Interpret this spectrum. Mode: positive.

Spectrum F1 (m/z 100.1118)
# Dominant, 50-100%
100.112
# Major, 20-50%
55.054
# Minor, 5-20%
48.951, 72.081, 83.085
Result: C6H14N+; most likely C6H13N as [M+H]+. No structure assigned. RT = 6.6 min CE 50.
Assigned peaks: 55.054 C4H7+ (loss of C2H7N); 72.081 C4H10N+ (loss of C2H4); 83.085 C6H11+ (loss of NH3); 100.112 C6H14N+ precursor
Chance of each structure for C6H13N [M+H]+: CC1CCCCN1, p=16%; Hexamethyleneimine, C1CCCNCC1, p=7%; Cyclohexylamine, NC1CCCCC1, p=7%; 3-methylpiperidine, CC1CCCNC1, p=5%; none of these, p=65%

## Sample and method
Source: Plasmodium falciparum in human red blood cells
MS platform: Thermo Orbitrap Exploris 240
Material: red blood cells
Time: 12 h
Strain: PfD7-GFP
Health: infected
Dose: 41 µM
Run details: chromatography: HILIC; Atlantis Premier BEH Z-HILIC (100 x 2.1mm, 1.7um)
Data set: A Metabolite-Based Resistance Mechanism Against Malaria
